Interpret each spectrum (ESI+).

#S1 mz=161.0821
(79.030 104) [C4H3N2+ (C4H6N2 lost)], (80.050 33) [C5H6N+ (C3H3N3 lost)], (92.050 80) [C6H6N+ (C2H3N3 lost)], (93.045 543) [C5H5N2+ (C3H4N2 lost)], (94.041 32), (95.061 168) [C5H7N2+ (C3H2N2 lost)], (96.045 218), (105.034 130), (105.045 49) [C6H5N2+ (C2H4N2 lost)], (107.061 48) [C6H7N2+ (C2H2N2 lost)], (108.056 55) [C5H6N3+ (C3H3N lost)], (111.056 87), (119.061 197) [C7H7N2+ (CH2N2 lost)], (120.056 813) [C6H6N3+ (C2H3N lost)], (121.064 231) [C6H7N3+•], (134.071 170) [C7H8N3+ (HCN lost)], (136.050 46), (161.082 1000) [C8H9N4+ (precursor)]
ID: The ion is C8H9N4+. Elutes at 0.1 min.

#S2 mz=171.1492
(79.055 18), (81.071 18), (83.086 158) [C6H11+ (C3H8N2O lost)], (89.071 703) [C3H9N2O+ (C6H10 lost)], (90.075 19), (93.071 18), (95.087 21), (97.066 18), (97.103 46), (99.045 20), (107.087 50), (109.102 17), (111.046 68), (111.082 19), (125.097 20), (135.118 17), (139.039 115), (171.149 1000) [C9H19N2O+ (precursor)]
ID: Likely formula C9H18N2O ([M+H]+, ion C9H19N2O+). Elutes at 0.1 min.
Candidates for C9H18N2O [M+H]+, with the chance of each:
3-Cyclohexyl-1,1-dimethylurea, CN(C)C(=O)NC1CCCCC1, p=25%
1-Cyclohexyl-3-ethylurea, CCNC(=O)NC1CCCCC1, p=5%
other, p=70%

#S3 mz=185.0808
(83.086 409) [C6H11+], (85.029 58) [C4H5O2+], (88.022 533), (95.087 80), (97.066 57) [C6H9O+ (C3H4O3 lost)], (97.102 294) [C7H13+ (C2O4 lost)], (107.087 76) [C8H11+ (CH2O4 lost)], (125.024 68) [C6H5O3+ (C3H8O lost)], (125.060 384) [C7H9O2+ (C2H4O2 lost)], (127.041 69), (153.020 72), (153.055 951) [C8H9O3+ (CH4O lost)], (154.063 188) [C8H10O3+•], (155.036 125), (157.052 182), (170.057 1000) [C8H10O4+•], (171.063 146), (185.081 352) [C9H13O4+ (precursor)]
ID: Likely formula C9H12O4 ([M+H]+, ion C9H13O4+). Class: Phenols. Elutes at 0.1 min.

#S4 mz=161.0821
(79.030 112), (80.051 32), (92.050 80) [C6H6N+ (C2H3N3 lost)], (93.045 551) [C5H5N2+ (C3H4N2 lost)], (94.040 36) [C4H4N3+ (C4H5N lost)], (95.061 143) [C5H7N2+ (C3H2N2 lost)], (96.045 193), (105.034 168), (105.046 35), (107.061 58) [C6H7N2+ (C2H2N2 lost)], (108.056 62) [C5H6N3+ (C3H3N lost)], (111.056 103), (119.061 193) [C7H7N2+ (CH2N2 lost)], (120.056 895) [C6H6N3+ (C2H3N lost)], (121.064 255) [C6H7N3+•], (134.071 203) [C7H8N3+ (HCN lost)], (136.052 33), (161.082 1000) [C8H9N4+ (precursor)]
ID: The ion is C8H9N4+. Elutes at 0.2 min.

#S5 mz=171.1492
(81.071 38), (83.050 18), (83.087 136), (89.071 790) [C3H9N2O+ (C6H10 lost)], (93.071 18), (95.050 15), (95.087 24), (97.066 18), (97.102 50), (107.087 22), (109.102 15), (111.046 71), (111.082 14), (113.024 28), (125.061 22), (125.097 23), (139.039 102), (171.149 1000) [C9H19N2O+ (precursor)]
ID: Likely formula C9H18N2O ([M+H]+, ion C9H19N2O+). Elutes at 0.2 min.
Candidates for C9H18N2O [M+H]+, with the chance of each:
3-Cyclohexyl-1,1-dimethylurea, CN(C)C(=O)NC1CCCCC1, p=25%
1-Cyclohexyl-3-ethylurea, CCNC(=O)NC1CCCCC1, p=5%
other, p=70%

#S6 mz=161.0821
(79.030 99), (80.051 31), (92.050 93) [C6H6N+ (C2H3N3 lost)], (93.045 507) [C5H5N2+ (C3H4N2 lost)], (94.040 36) [C4H4N3+ (C4H5N lost)], (95.061 169) [C5H7N2+ (C3H2N2 lost)], (96.045 233), (105.034 126), (105.046 32), (107.061 46) [C6H7N2+ (C2H2N2 lost)], (108.057 63), (111.056 89), (119.062 174), (120.056 865) [C6H6N3+ (C2H3N lost)], (121.064 209) [C6H7N3+•], (134.071 159) [C7H8N3+ (HCN lost)], (136.051 41), (161.082 1000) [C8H9N4+ (precursor)]
ID: The ion is C8H9N4+. Elutes at 0.3 min.

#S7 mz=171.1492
(79.055 23), (81.071 32), (83.050 15), (83.086 161) [C6H11+ (C3H8N2O lost)], (89.071 714) [C3H9N2O+ (C6H10 lost)], (95.050 17), (95.087 39), (97.066 21), (97.102 42), (107.087 39), (109.066 15), (111.044 69), (111.081 16), (113.025 18), (125.061 15), (125.097 17), (139.041 86), (171.149 1000) [C9H19N2O+ (precursor)]
ID: Likely formula C9H18N2O ([M+H]+, ion C9H19N2O+). Elutes at 0.3 min.
Candidates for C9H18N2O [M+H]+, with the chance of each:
3-Cyclohexyl-1,1-dimethylurea, CN(C)C(=O)NC1CCCCC1, p=25%
1-Cyclohexyl-3-ethylurea, CCNC(=O)NC1CCCCC1, p=5%
other, p=70%

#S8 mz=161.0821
(79.030 117) [C4H3N2+ (C4H6N2 lost)], (92.050 80) [C6H6N+ (C2H3N3 lost)], (93.045 578) [C5H5N2+ (C3H4N2 lost)], (94.041 39), (94.049 31), (95.061 170) [C5H7N2+ (C3H2N2 lost)], (96.045 204), (105.034 148), (105.046 31), (107.061 57) [C6H7N2+ (C2H2N2 lost)], (108.056 68) [C5H6N3+ (C3H3N lost)], (111.056 87), (119.061 185) [C7H7N2+ (CH2N2 lost)], (120.056 914) [C6H6N3+ (C2H3N lost)], (121.064 255) [C6H7N3+•], (134.071 207) [C7H8N3+ (HCN lost)], (136.052 40), (161.082 1000) [C8H9N4+ (precursor)]
ID: The ion is C8H9N4+. Elutes at 0.4 min.

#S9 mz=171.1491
(83.086 149) [C6H11+ (C3H8N2O lost)], (85.030 12), (85.066 12), (89.071 652) [C3H9N2O+ (C6H10 lost)], (90.075 17), (95.086 16), (97.066 19), (97.097 12), (97.103 48), (107.086 21), (111.044 67), (111.081 18), (113.024 14), (125.061 17), (125.097 19), (139.039 73), (153.092 20), (171.149 1000) [C9H19N2O+ (precursor)]
ID: Likely formula C9H18N2O ([M+H]+, ion C9H19N2O+). Elutes at 0.4 min.
Candidates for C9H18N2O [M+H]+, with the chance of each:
3-Cyclohexyl-1,1-dimethylurea, CN(C)C(=O)NC1CCCCC1, p=25%
1-Cyclohexyl-3-ethylurea, CCNC(=O)NC1CCCCC1, p=5%
other, p=70%

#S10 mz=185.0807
(83.086 335) [C6H11+], (88.022 401), (95.087 57), (97.102 277) [C7H13+ (C2O4 lost)], (107.087 67), (111.118 127), (125.025 57), (125.060 380) [C7H9O2+ (C2H4O2 lost)], (139.076 63) [C8H11O2+ (CH2O2 lost)], (153.020 127), (153.057 638), (154.063 159) [C8H10O3+•], (155.036 167), (157.051 68), (169.051 63), (170.057 1000) [C8H10O4+•], (171.063 127), (185.083 204)
ID: Likely formula C9H12O4 ([M+H]+, ion C9H13O4+). Class: Phenols. Elutes at 0.5 min.

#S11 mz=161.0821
(79.030 99), (92.050 92) [C6H6N+ (C2H3N3 lost)], (93.045 535) [C5H5N2+ (C3H4N2 lost)], (94.042 31), (94.054 28), (95.061 168) [C5H7N2+ (C3H2N2 lost)], (96.045 204), (105.034 137), (107.061 52) [C6H7N2+ (C2H2N2 lost)], (108.056 55) [C5H6N3+ (C3H3N lost)], (110.062 31), (111.056 85), (119.061 176) [C7H7N2+ (CH2N2 lost)], (120.056 822) [C6H6N3+ (C2H3N lost)], (121.064 207) [C6H7N3+•], (134.071 178) [C7H8N3+ (HCN lost)], (136.051 38), (161.082 1000) [C8H9N4+ (precursor)]
ID: The ion is C8H9N4+. Elutes at 0.5 min.

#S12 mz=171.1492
(81.071 18), (83.086 147) [C6H11+ (C3H8N2O lost)], (85.030 14), (89.071 653) [C3H9N2O+ (C6H10 lost)], (90.075 17), (93.071 33) [C7H9+ (C2H10N2O lost)], (95.087 19), (97.066 16), (97.103 50), (107.087 38), (111.045 77), (111.082 12), (113.025 16), (125.061 16), (125.098 42), (135.082 11), (139.039 105), (171.149 1000) [C9H19N2O+ (precursor)]
ID: Likely formula C9H18N2O ([M+H]+, ion C9H19N2O+). Elutes at 0.5 min.
Candidates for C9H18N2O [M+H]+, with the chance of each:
3-Cyclohexyl-1,1-dimethylurea, CN(C)C(=O)NC1CCCCC1, p=25%
1-Cyclohexyl-3-ethylurea, CCNC(=O)NC1CCCCC1, p=5%
other, p=70%

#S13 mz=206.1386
(76.076 1000) [C3H10NO+], (77.080 39), (84.045 25) [C4H6NO+], (85.065 56) [C5H9O+], (86.060 16) [C4H8NO+], (95.050 50) [C6H7O+], (102.055 294) [C4H8NO2+ (*C(=O)NCCCO)], (103.059 15), (103.076 61) [C5H11O2+ (*C(O)C(C)(C)CO)], (113.060 20) [C6H9O2+ (C3H11NO2 lost)], (124.076 15) [C7H10NO+ (C2H10O3 lost)], (126.091 16), (152.107 19) [C9H14NO+ (3 H2O lost)], (170.117 219) [C9H16NO2+ (2 H2O lost)], (171.121 23), (188.128 421) [C9H18NO3+ (H2O lost)], (189.131 50), (206.139 881) [C9H20NO4+ (precursor)]
ID: Dexpanthenol, C9H19NO4, [M+H]+, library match (level 2). SMILES CC(C)(CO)C(O)C(=O)NCCCO. Compound class: Fatty Acyls. Elutes at 0.6 min.

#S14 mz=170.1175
(81.070 107) [C6H9+ (C3H7NO2 lost)], (83.050 92) [C5H7O+ (C4H9NO lost)], (89.071 251), (95.050 424) [C6H7O+ (C3H9NO lost)], (109.065 140) [C7H9O+ (C2H7NO lost)], (111.044 147) [C6H7O2+ (C3H9N lost)], (111.081 215) [C7H11O+ (C2H5NO lost)], (113.964 113), (124.076 126) [C7H10NO+ (C2H6O lost)], (125.060 199) [C7H9O2+ (C2H7N lost)], (129.041 122), (130.967 112), (131.974 87), (137.031 96), (139.039 144), (148.977 274), (153.091 252) [C9H13O2+ (NH3 lost)], (170.117 1000) [C9H16NO2+ (precursor)]
ID: The ion is C9H16NO2+. May be an in-source fragment. Elutes at 0.7 min.

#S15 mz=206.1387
(76.076 1000) [C3H10NO+], (77.080 39), (84.045 22) [C4H6NO+], (85.065 50) [C5H9O+], (86.061 17) [C4H8NO+], (95.050 45) [C6H7O+], (102.055 285) [C4H8NO2+ (*C(=O)NCCCO)], (103.059 14), (103.076 65) [C5H11O2+ (*C(O)C(C)(C)CO)], (113.060 19) [C6H9O2+ (C3H11NO2 lost)], (124.076 13) [C7H10NO+ (C2H10O3 lost)], (126.091 17), (152.107 19) [C9H14NO+ (3 H2O lost)], (170.117 206) [C9H16NO2+ (2 H2O lost)], (171.121 21), (188.128 427) [C9H18NO3+ (H2O lost)], (189.131 54), (206.139 893) [C9H20NO4+ (precursor)]
ID: Dexpanthenol, C9H19NO4, [M+H]+, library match (level 2). SMILES C(O)(C(=O)NCCCO)C(C)(C)CO. Belongs to Lipids and lipid-like molecules > Fatty Acyls. Elutes at 0.7 min.

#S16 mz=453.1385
(123.044 585) [C7H7O2+], (124.049 23), (127.040 22), (139.039 1000) [C7H7O3+], (140.044 84), (147.044 134) [C9H7O2+], (151.041 37), (157.186 18), (165.055 230) [C9H9O3+], (207.067 58), (209.074 17), (224.810 17), (250.156 92), (283.175 113), (291.086 332) [C15H15O6+], (292.094 68), (328.238 98), (372.882 17)
ID: Likely formula C21H24O11 ([M+H]+, ion C21H25O11+). Class: Flavonoids. Elutes at 0.7 min.
Candidates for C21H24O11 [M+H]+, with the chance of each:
Catechin 7-O-glucopyranoside, OCC1OC(Oc2cc(O)c3c(c2)OC(c2ccc(O)c(O)c2)C(O)C3)C(O)C(O)C1O, p=50%
Catechin-5-O-glucoside, OCC1OC(Oc2cc(O)cc3c2CC(O)C(c2ccc(O)c(O)c2)O3)C(O)C(O)C1O, p=17%
Catechin 4'-O-glucopyranoside, OCC1OC(Oc2ccc(C3Oc4cc(O)cc(O)c4CC3O)cc2O)C(O)C(O)C1O, p=7%
Catechin 3'-glucoside, OCC1OC(Oc2cc(C3Oc4cc(O)cc(O)c4CC3O)ccc2O)C(O)C(O)C1O, p=5%
other, p=21%

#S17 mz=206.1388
(76.076 1000) [C3H10NO+], (77.080 34), (84.045 18) [C4H6NO+], (85.065 57) [C5H9O+], (86.061 16) [C4H8NO+], (95.050 53) [C6H7O+], (102.055 288) [C4H8NO2+ (*C(=O)NCCCO)], (103.059 16), (103.076 66) [C5H11O2+ (*C(O)C(C)(C)CO)], (113.060 23) [C6H9O2+ (C3H11NO2 lost)], (124.076 15) [C7H10NO+ (C2H10O3 lost)], (126.091 15), (170.117 212) [C9H16NO2+ (2 H2O lost)], (171.120 21), (184.990 17), (188.128 417) [C9H18NO3+ (H2O lost)], (189.131 47), (206.139 895) [C9H20NO4+ (precursor)]
ID: C9H19NO4, seen as [M+H]+. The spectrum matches Dexpanthenol, CC(C)(CO)C(O)C(=O)NCCCO (MSI level 2). Belongs to Lipids and lipid-like molecules > Fatty Acyls. Elutes at 0.8 min.

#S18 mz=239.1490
(89.060 1000) [C4H9O2+], (90.063 38), (95.050 34), (99.044 25), (107.070 34), (109.065 18), (133.086 425) [C6H13O3+], (134.089 22), (151.097 35), (163.075 23), (167.070 23), (177.090 19), (177.113 48) [C8H17O4+ (C2H6O2 lost)], (180.100 18), (181.050 28), (194.943 20), (195.123 185) [C8H19O5+ (C2H4O lost)], (239.149 57) [C10H23O6+ (precursor)]
ID: The ion is C10H23O6+. Class: Organooxygen compounds. May be an in-source fragment. Elutes at 0.8 min.

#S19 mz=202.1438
(81.071 168), (86.061 1000) [C4H8NO+], (87.045 399) [C4H7O2+], (98.061 167) [C5H8NO+], (99.044 724) [C5H7O2+], (101.060 216) [C5H9O2+], (104.072 200), (109.065 350) [C7H9O+ (C3H11NO2 lost)], (111.044 245) [C6H7O2+ (C4H13NO lost)], (125.060 192) [C7H9O2+ (C3H11NO lost)], (127.076 197) [C7H11O2+ (C3H9NO lost)], (129.055 221) [C6H9O3+ (C4H11N lost)], (141.091 271) [C8H13O2+ (C2H7NO lost)], (167.070 225), (169.086 219), (184.097 266), (184.136 876), (202.147 290)
ID: Likely formula C10H19NO3 ([M+H]+, ion C10H20NO3+). Elutes at 0.8 min.

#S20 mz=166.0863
(79.055 23) [C6H7+ (C3H5NO2 lost)], (84.960 113), (93.070 31) [C7H9+ (C2H3NO2 lost)], (102.970 25), (103.055 35) [C8H7+ (CH5NO2 lost)], (107.049 27) [C7H7O+ (C2H5NO lost)], (107.086 30), (109.065 36), (116.966 22), (120.081 1000) [C8H10N+ (CH2O2 lost)], (121.065 25), (121.084 105), (123.044 20), (123.081 18), (125.060 35), (131.049 33) [C9H7O+ (H2O + NH3 lost)], (149.060 35) [C9H9O2+ (NH3 lost)], (166.086 42) [C9H12NO2+ (precursor)]
ID: Formula C9H11NO2, ion [M+H]+. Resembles Phenylalanine (C(c1ccccc1)C(N)C(=O)O) but not peak for peak; possibly an isomer. (Organic acids and derivatives / Carboxylic acids and derivatives). Elutes at 0.8 min.

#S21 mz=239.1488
(89.060 1000) [C4H9O2+], (90.063 48), (95.050 25), (95.086 17), (99.045 22), (107.071 32), (109.065 18), (133.086 435) [C6H13O3+], (134.089 28), (151.097 42) [C6H15O4+ (C4H8O2 lost)], (154.999 19), (163.076 24), (173.010 21), (177.112 56) [C8H17O4+ (C2H6O2 lost)], (195.123 101) [C8H19O5+ (C2H4O lost)], (217.998 32), (223.094 20), (239.148 91) [C10H23O6+ (precursor)]
ID: The ion is C10H23O6+. Class: Organooxygen compounds. May be an in-source fragment. Elutes at 0.9 min.

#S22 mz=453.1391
(85.030 21), (123.044 547) [C7H7O2+], (139.039 1000) [C7H7O3+], (140.044 74), (147.044 171) [C9H7O2+], (148.049 18), (151.040 32), (165.055 289) [C9H9O3+], (166.060 28), (169.051 35), (170.219 18), (207.067 29), (249.158 195), (251.104 82), (291.086 349) [C15H15O6+], (292.094 28), (292.278 21), (310.994 19)
ID: Likely formula C21H24O11 ([M+H]+, ion C21H25O11+). Class: Flavonoids. Elutes at 0.9 min.
Candidates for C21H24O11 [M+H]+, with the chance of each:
Catechin 7-O-glucopyranoside, OCC1OC(Oc2cc(O)c3c(c2)OC(c2ccc(O)c(O)c2)C(O)C3)C(O)C(O)C1O, p=50%
Catechin-5-O-glucoside, OCC1OC(Oc2cc(O)cc3c2CC(O)C(c2ccc(O)c(O)c2)O3)C(O)C(O)C1O, p=17%
Catechin 4'-O-glucopyranoside, OCC1OC(Oc2ccc(C3Oc4cc(O)cc(O)c4CC3O)cc2O)C(O)C(O)C1O, p=7%
Catechin 3'-glucoside, OCC1OC(Oc2cc(C3Oc4cc(O)cc(O)c4CC3O)ccc2O)C(O)C(O)C1O, p=5%
other, p=21%

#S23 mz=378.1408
(85.030 109), (95.050 51) [C6H7O+], (97.030 31), (123.044 152) [C7H7O2+], (125.097 36), (137.060 26), (140.047 505) [C7H8O3+•], (141.051 23), (143.108 27), (151.041 30), (155.070 640) [C8H11O3+], (156.075 82), (181.052 99), (191.060 31), (199.060 1000) [C9H11O5+], (200.066 93), (217.077 40), (219.057 95)
ID: Glucosyringic acid, COc1cc(C(=O)O)cc(OC)c1OC1OC(CO)C(O)C(O)C1O or a close isomer (C15H20O10, [M+NH4]+). Class: Tannins. Elutes at 1.0 min.
Candidates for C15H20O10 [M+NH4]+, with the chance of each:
Glucosyringic acid, COc1cc(C(=O)O)cc(OC)c1OC1OC(CO)C(O)C(O)C1O, p=40%
Benzoic acid + 1O, 2MeO, O-Hex, COc1cc(C(=O)OC2OC(CO)C(O)C(O)C2O)cc(OC)c1O, p=12%
other, p=48%

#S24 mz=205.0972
(76.076 50), (102.055 13), (118.065 83) [C8H8N+ (C3H5NO2 lost)], (132.081 40) [C9H10N+ (C2H3NO2 lost)], (142.065 11) [C10H8N+ (CH5NO2 lost)], (144.081 115) [C10H10N+ (CH3NO2 lost)], (145.084 14), (146.060 673) [C9H8NO+ (C2H5NO lost)], (147.063 79), (159.092 77) [C10H11N2+ (CH2O2 lost)], (160.095 10), (170.060 38) [C11H8NO+ (H2O + NH3 lost)], (188.070 1000) [C11H10NO2+ (NH3 lost)], (188.127 22), (189.074 148), (205.097 14) [C11H13N2O2+ (precursor)]
ID: [M+H]+ of Tryptophan (C11H12N2O2); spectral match. NC(Cc1c[nH]c2ccccc12)C(=O)O Ambiguous: O=C(O)CNCc1c[nH]c2ccccc12 fits too. Class: Organoheterocyclic compounds > Indoles and derivatives. Elutes at 1.0 min.

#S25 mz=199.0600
(84.960 74), (93.070 41), (95.050 290) [C6H7O+], (100.076 35), (109.065 45), (111.081 34), (123.044 188) [C7H7O2+ (C2H4O3 lost)], (128.951 57), (135.082 58), (139.075 47), (140.047 1000) [C7H8O3+•], (141.052 100), (151.075 34), (153.091 44), (155.070 283) [C8H11O3+ (CO2 lost)], (181.050 67) [C9H9O4+ (H2O lost)], (181.088 41), (199.064 41)
ID: Level 3: C9H10O5 | [M+H]+ | Syringic acid or isomer | O(C)c1cc(C(=O)O)cc(OC)c1O. Compound class: Benzenoids > Benzene and substituted derivatives. Elutes at 1.1 min.

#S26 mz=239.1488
(84.960 124), (89.060 1000) [C4H9O2+], (90.064 54), (95.049 40) [C6H7O+], (99.045 50) [C5H7O2+], (119.086 104) [C9H11+], (133.086 453) [C6H13O3+], (136.112 138), (151.098 40), (177.112 38), (179.118 62), (181.050 41), (188.059 54), (195.126 74), (198.045 38), (216.054 302), (234.064 66), (239.152 93)
ID: The ion is C10H23O6+. May be an in-source fragment. Elutes at 1.1 min.

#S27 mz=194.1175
(89.060 297), (93.070 83) [C7H9+], (107.051 112), (107.086 95) [C8H11+ (C3H5NO2 lost)], (109.960 66), (117.072 62), (125.060 71) [C7H9O2+ (C4H7N lost)], (133.088 93), (135.044 489) [C8H7O2+ (C3H9N lost)], (135.081 199) [C9H11O+ (C2H5NO lost)], (136.112 203) [C9H14N+ (C2H2O2 lost)], (141.972 58), (149.060 79) [C9H9O2+ (C2H7N lost)], (149.098 106), (152.107 190) [C9H14NO+ (C2H2O lost)], (170.973 130), (172.953 71), (194.117 1000) [C11H16NO2+ (precursor)]
ID: The ion is C11H16NO2+. Elutes at 1.2 min.

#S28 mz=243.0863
(95.050 213) [C6H7O+], (102.092 146), (109.065 155) [C7H9O+], (123.044 211) [C7H7O2+], (137.060 200) [C8H9O2+], (140.047 602) [C7H8O3+•], (145.017 145), (155.070 1000) [C8H11O3+ (C3H4O3 lost)], (165.055 221) [C9H9O3+ (C2H6O3 lost)], (181.050 725) [C9H9O4+ (C2H6O2 lost)], (193.050 293) [C10H9O4+ (CH6O2 lost)], (195.066 153) [C10H11O4+ (CH4O2 lost)], (197.049 173), (207.065 275) [C11H11O4+ (2 H2O lost)], (215.059 454), (217.075 184), (225.076 202) [C11H13O5+ (H2O lost)], (243.089 213) [C11H15O6+ (precursor)]
ID: Likely formula C11H14O6 ([M+H]+, ion C11H15O6+). Class: Organooxygen compounds. Elutes at 1.3 min.
Candidates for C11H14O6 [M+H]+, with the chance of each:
2,3-dihydroxy-1-(4-hydroxy-3,5-dimethoxyphenyl)propan-1-one, COc1cc(C(=O)C(O)CO)cc(OC)c1O, p=48%
methyl 2-hydroxy-2-(4-hydroxy-3,5-dimethoxyphenyl)acetate, COC(=O)C(O)c1cc(OC)c(O)c(OC)c1, p=4%
other, p=48%

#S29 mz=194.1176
(89.060 256), (91.056 52), (93.070 86) [C7H9+], (105.070 74) [C8H9+ (C3H7NO2 lost)], (107.049 88) [C7H7O+ (C4H9NO lost)], (107.086 206) [C8H11+ (C3H5NO2 lost)], (121.103 56), (131.085 119) [C10H11+ (CH5NO2 lost)], (133.086 99), (135.044 518) [C8H7O2+ (C3H9N lost)], (135.080 254) [C9H11O+ (C2H5NO lost)], (136.049 62), (149.096 203) [C10H13O+ (CH3NO lost)], (152.107 122) [C9H14NO+ (C2H2O lost)], (170.973 111), (172.954 74), (177.091 146) [C11H13O2+ (NH3 lost)], (194.117 1000) [C11H16NO2+ (precursor)]
ID: The ion is C11H16NO2+. Elutes at 1.3 min.

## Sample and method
Listed for the study as a whole: Homo sapiens, environmental samples
Instrument: Orbitrap (Q-Exactive)
Study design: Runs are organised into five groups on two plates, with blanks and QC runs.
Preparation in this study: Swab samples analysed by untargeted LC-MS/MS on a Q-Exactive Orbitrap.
Material: swab
